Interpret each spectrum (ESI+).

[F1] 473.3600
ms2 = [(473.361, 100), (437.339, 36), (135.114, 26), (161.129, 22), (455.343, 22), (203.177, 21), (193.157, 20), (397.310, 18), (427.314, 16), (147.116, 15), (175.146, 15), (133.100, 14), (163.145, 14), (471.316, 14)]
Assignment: The ion is C30H49O4+. Estimated probability 0.97. Observed at 344 s.
Assigned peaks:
- m/z 133.100 C10H13+
- m/z 135.114 C10H15+
- m/z 147.116 C11H15+
- m/z 163.145 C12H19+
- m/z 175.146 C13H19+
- m/z 193.157 C13H21O+
- m/z 203.177 C15H23+
- m/z 397.310 C27H41O2+ loss of C3H8O2
- m/z 427.314 C28H43O3+ loss of C2H6O
- m/z 437.339 C30H45O2+ loss of 2 H2O
- m/z 473.361 C30H49O4+ (precursor)

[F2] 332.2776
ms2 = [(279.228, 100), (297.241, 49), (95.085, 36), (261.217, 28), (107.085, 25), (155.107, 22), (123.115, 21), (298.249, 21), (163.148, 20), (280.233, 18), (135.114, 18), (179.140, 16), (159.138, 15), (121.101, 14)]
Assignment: Ion C18H38NO4+, likely [M+NH4]+ of C18H34O4; structure open. Estimated probability 0.93. Observed at 368 s.
Assigned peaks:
- m/z 95.085 C7H11+
- m/z 107.085 C8H11+
- m/z 121.101 C9H13+
- m/z 123.115 C9H15+
- m/z 135.114 C10H15+
- m/z 155.107 C9H15O2+
- m/z 159.138 C9H19O2+
- m/z 163.148 C12H19+
- m/z 179.140 C12H19O+
- m/z 261.217 C18H29O+ loss of H9NO3
- m/z 279.228 C18H31O2+ loss of 2 H2O + NH3
- m/z 297.241 C18H33O3+ loss of H2O + NH3

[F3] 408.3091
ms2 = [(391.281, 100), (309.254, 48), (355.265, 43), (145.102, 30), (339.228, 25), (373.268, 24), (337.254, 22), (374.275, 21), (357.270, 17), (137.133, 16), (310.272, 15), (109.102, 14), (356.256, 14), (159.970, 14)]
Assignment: The ion is C24H42NO4+. Estimated probability 0.98. Observed at 377 s.
Assigned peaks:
- m/z 109.102 C8H13+
- m/z 137.133 C10H17+
- m/z 309.254 C23H33+ loss of CH9NO4
- m/z 310.272 C19H36NO2+ loss of C5H6O2
- m/z 356.256 C23H34NO2+ loss of CH8O2
- m/z 373.268 C24H37O3+ loss of H2O + NH3
- m/z 391.281 C24H39O4+ loss of NH3

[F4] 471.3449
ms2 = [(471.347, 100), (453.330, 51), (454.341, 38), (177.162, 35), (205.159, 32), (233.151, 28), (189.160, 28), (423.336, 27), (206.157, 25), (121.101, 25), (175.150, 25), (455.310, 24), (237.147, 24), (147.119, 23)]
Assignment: The ion is C30H47O4+. Estimated probability 0.99. Observed at 381 s.
Assigned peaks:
- m/z 121.101 C9H13+
- m/z 177.162 C13H21+
- m/z 205.159 C14H21O+
- m/z 233.151 C15H21O2+
- m/z 237.147 C14H21O3+
- m/z 453.330 C30H45O3+ loss of H2O
- m/z 455.310 C29H43O4+ loss of CH4
Ranked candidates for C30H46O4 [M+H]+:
- Gypsogenin, CC1(C)CCC2(C(=O)O)CCC3(C)C(=CCC4C5(C)CCC(O)C(C)(C=O)C5CCC43C)C2C1, p=0.07
- CC1(C)CC2C3=CCC4C5(C)CCC(O)C(C)(CO)C5CCC4(C)C3(C)CCC2(C)C(=O)C1=O, p=0.06
- enoxolone, CC1(C(=O)O)CCC2(C)CCC3(C)C(=CC(=O)C4C5(C)CCC(O)C(C)(C)C5CCC43C)C2C1, p=0.05
- other, p=0.82

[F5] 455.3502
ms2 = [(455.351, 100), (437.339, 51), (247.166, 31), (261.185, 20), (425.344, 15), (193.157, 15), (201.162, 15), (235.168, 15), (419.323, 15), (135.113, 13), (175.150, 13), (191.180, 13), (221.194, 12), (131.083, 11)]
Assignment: The ion is C30H47O3+. Estimated probability 0.97. Observed at 392 s.
Assigned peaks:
- m/z 131.083 C10H11+
- m/z 191.180 C14H23+
- m/z 193.157 C13H21O+
- m/z 201.162 C15H21+
- m/z 235.168 C15H23O2+
- m/z 247.166 C16H23O2+
- m/z 261.185 C17H25O2+
- m/z 419.323 C30H43O+ loss of 2 H2O
- m/z 437.339 C30H45O2+ loss of H2O
- m/z 455.351 C30H47O3+ (precursor)
Ranked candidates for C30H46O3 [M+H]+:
- 3-Hydroxy-11-ursen-28,13-olide, CC1CCC23CCC4(C)C5(C)CCC6C(C)(C)C(O)CCC6(C)C5C=CC4(OC2=O)C3C1C, p=0.14
- 3alpha-hydroxyolean-11-en-28,13beta-olide, CC1(C)CCC23CCC4(C)C5(C)CCC6C(C)(C)C(O)CCC6(C)C5C=CC4(OC2=O)C3C1, p=0.05
- other, p=0.81

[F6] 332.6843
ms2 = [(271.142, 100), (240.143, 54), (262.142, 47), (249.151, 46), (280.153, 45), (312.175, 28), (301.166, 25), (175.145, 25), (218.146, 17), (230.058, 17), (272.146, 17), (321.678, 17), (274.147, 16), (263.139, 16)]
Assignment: No confident match or formula. Observed at 392 s.

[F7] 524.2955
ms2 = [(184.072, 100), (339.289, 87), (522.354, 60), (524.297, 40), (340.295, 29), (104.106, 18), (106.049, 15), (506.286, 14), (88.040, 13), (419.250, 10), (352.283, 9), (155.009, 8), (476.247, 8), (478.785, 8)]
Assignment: Ion C24H47NO9P+, likely [M+H]+ of C24H46NO9P; structure open. Estimated probability 0.96. Observed at 463 s.
Assigned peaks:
- m/z 88.040 C3H6NO2+
- m/z 104.106 C5H14NO+
- m/z 106.049 C3H8NO3+
- m/z 155.009 C3H8O5P+
- m/z 339.289 C21H39O3+
- m/z 352.283 C21H38NO3+
- m/z 419.250 C21H40O6P+
- m/z 506.286 C24H45NO8P+ loss of H2O
- m/z 524.297 C24H47NO9P+ (precursor)

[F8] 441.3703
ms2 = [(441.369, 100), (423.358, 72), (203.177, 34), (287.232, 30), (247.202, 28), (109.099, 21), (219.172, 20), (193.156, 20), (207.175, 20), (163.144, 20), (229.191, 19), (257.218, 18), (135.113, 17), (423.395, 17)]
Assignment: The ion is C30H49O2+. Estimated probability 0.99. Observed at 492 s.
Assigned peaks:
- m/z 109.099 C8H13+
- m/z 193.156 C13H21O+
- m/z 203.177 C15H23+
- m/z 207.175 C14H23O+
- m/z 219.172 C15H23O+
- m/z 229.191 C17H25+
- m/z 247.202 C17H27O+
- m/z 287.232 C20H31O+
- m/z 423.358 C30H47O+ loss of H2O
- m/z 441.369 C30H49O2+ (precursor)

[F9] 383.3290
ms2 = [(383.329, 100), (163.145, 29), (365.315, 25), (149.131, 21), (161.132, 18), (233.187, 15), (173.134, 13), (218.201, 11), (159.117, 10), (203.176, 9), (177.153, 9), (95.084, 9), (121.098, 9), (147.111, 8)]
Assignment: The ion is C27H43O+. Estimated probability 0.95. Observed at 515 s.
Assigned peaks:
- m/z 95.084 C7H11+
- m/z 149.131 C11H17+
- m/z 161.132 C12H17+
- m/z 163.145 C12H19+
- m/z 203.176 C15H23+
- m/z 233.187 C16H25O+
- m/z 365.315 C27H41+ loss of H2O
- m/z 383.329 C27H43O+ (precursor)

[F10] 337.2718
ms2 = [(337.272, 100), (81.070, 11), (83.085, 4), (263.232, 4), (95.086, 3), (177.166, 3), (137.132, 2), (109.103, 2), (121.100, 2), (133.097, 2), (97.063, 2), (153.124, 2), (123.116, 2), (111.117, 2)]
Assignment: The ion is C21H37O3+. Estimated probability 0.92. Observed at 542 s.
Assigned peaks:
- m/z 81.070 C6H9+
- m/z 83.085 C6H11+
- m/z 95.086 C7H11+
- m/z 97.063 C6H9O+
- m/z 111.117 C8H15+
- m/z 121.100 C9H13+
- m/z 123.116 C9H15+
- m/z 137.132 C10H17+
- m/z 337.272 C21H37O3+ (precursor)

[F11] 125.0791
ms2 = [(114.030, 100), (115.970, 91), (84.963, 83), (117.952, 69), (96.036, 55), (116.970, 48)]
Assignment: Not annotated. Observed at 565 s.

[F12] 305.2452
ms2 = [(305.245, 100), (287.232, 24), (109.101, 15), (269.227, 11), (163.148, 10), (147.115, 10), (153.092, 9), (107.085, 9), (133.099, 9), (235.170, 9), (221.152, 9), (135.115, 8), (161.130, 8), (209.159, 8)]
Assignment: The ion is C20H33O2+. Estimated probability 1.00. Observed at 585 s.
Assigned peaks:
- m/z 107.085 C8H11+
- m/z 109.101 C8H13+
- m/z 133.099 C10H13+
- m/z 135.115 C10H15+
- m/z 147.115 C11H15+
- m/z 161.130 C12H17+
- m/z 163.148 C12H19+
- m/z 221.152 C14H21O2+ loss of C6H12
- m/z 235.170 C15H23O2+ loss of C5H10
- m/z 269.227 C20H29+ loss of 2 H2O
- m/z 287.232 C20H31O+ loss of H2O
- m/z 305.245 C20H33O2+ (precursor)

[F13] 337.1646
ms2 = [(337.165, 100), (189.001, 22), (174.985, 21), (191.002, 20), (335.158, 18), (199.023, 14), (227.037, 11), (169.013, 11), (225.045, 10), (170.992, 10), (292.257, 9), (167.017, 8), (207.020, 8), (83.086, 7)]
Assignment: Unassigned. Observed at 590 s.

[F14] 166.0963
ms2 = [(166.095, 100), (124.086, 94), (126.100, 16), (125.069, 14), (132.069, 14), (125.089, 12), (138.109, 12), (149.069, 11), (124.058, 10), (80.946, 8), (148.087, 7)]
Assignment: Ion C8H12N3O+, likely [M+H]+ of C8H11N3O; structure open. Estimated probability 0.87. Observed at 811 s.
Assigned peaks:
- m/z 124.086 C6H10N3+ loss of C2H2O
- m/z 125.069 C6H9N2O+ loss of C2H3N
- m/z 148.087 C8H10N3+ loss of H2O
- m/z 149.069 C8H9N2O+ loss of NH3
- m/z 166.095 C8H12N3O+ (precursor)
Ranked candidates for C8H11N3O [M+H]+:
- N-(2,4-diaminophenyl)acetamide, CC(=O)Nc1ccc(N)cc1N, p=0.17
- CC(=O)Nc1nc(N)ccc1C (in silico), p=0.05
- CC(=O)Nc1ccc(C)c(N)n1 (in silico), p=0.03
- other, p=0.75

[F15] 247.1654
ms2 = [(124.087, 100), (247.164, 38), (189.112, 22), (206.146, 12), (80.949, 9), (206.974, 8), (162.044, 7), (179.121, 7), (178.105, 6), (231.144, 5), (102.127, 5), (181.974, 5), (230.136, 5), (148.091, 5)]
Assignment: The ion is C12H19N6+. Estimated probability 0.92. Observed at 875 s.
Assigned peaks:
- m/z 102.127 C6H16N+
- m/z 124.087 C6H10N3+
- m/z 189.112 C10H13N4+ loss of C2H6N2
- m/z 230.136 C12H16N5+ loss of NH3
- m/z 247.164 C12H19N6+ (precursor)

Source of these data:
Species: Mus musculus
Mass spectrometer: maXis
Preparation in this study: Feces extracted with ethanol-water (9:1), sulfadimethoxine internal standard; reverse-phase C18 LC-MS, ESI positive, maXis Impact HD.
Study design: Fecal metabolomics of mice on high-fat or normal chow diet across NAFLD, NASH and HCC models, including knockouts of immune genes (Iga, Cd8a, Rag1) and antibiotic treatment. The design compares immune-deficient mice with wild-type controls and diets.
Strain: C57Bl/6
Time: 6 months
Genotype: wild type
Method: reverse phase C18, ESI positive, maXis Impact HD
Extract: ethanol-water (9:1)
Antibiotics: none
Material: feces
Treatment: normal chow diet
Title: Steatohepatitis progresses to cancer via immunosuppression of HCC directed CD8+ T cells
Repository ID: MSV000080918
